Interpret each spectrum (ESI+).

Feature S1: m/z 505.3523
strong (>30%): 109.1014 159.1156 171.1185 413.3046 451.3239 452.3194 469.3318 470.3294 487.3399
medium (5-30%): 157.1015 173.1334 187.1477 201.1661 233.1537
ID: Likely formula C30H48O6 ([M+H]+, ion C30H49O6+). Estimated probability 0.79. It comes off at 5.0 min.
Peaks:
  m/z 109.1014 C8H13+
  m/z 157.1015 C12H13+
  m/z 171.1185 C13H15+
  m/z 173.1334 C13H17+
  m/z 187.1477 C14H19+
  m/z 233.1537 C15H21O2+
  m/z 413.3046 C27H41O3+
  m/z 451.3239 C30H43O3+
  m/z 469.3318 C30H45O4+
  m/z 487.3399 C30H47O5+

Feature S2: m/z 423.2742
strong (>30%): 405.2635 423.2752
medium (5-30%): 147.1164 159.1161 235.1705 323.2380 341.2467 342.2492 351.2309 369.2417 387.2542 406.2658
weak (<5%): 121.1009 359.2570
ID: Composition C24H39O6+; not identified further. Estimated probability 0.97. It comes off at 5.1 min.
Peaks:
  m/z 121.1009 C9H13+
  m/z 147.1164 C11H15+
  m/z 159.1161 C12H15+
  m/z 235.1705 C15H23O2+
  m/z 323.2380 C23H31O+
  m/z 341.2467 C23H33O2+
  m/z 351.2309 C24H31O2+
  m/z 359.2570 C23H35O3+
  m/z 369.2417 C24H33O3+
  m/z 387.2542 C24H35O4+
  m/z 405.2635 C24H37O5+
  m/z 423.2752 precursor

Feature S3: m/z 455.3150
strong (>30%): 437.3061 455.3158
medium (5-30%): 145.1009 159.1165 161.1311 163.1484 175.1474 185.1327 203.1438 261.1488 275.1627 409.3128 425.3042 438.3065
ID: Composition C29H43O4+; not identified further. Estimated probability 1.00. It comes off at 5.2 min.
Peaks:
  m/z 145.1009 C11H13+
  m/z 159.1165 C12H15+
  m/z 163.1484 C12H19+
  m/z 175.1474 C13H19+
  m/z 185.1327 C14H17+
  m/z 203.1438 C14H19O+
  m/z 261.1488 C16H21O3+
  m/z 275.1627 C17H23O3+
  m/z 409.3128 C28H41O2+
  m/z 425.3042 C28H41O3+
  m/z 437.3061 C29H41O3+
  m/z 455.3158 precursor

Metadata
Organism: Mus musculus
Acquired on: maXis
Study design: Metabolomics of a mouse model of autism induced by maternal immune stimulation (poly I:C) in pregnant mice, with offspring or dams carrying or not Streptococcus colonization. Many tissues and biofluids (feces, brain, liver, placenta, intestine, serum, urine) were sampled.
Treatment: saline, Streptococcus
Material: cecum
Data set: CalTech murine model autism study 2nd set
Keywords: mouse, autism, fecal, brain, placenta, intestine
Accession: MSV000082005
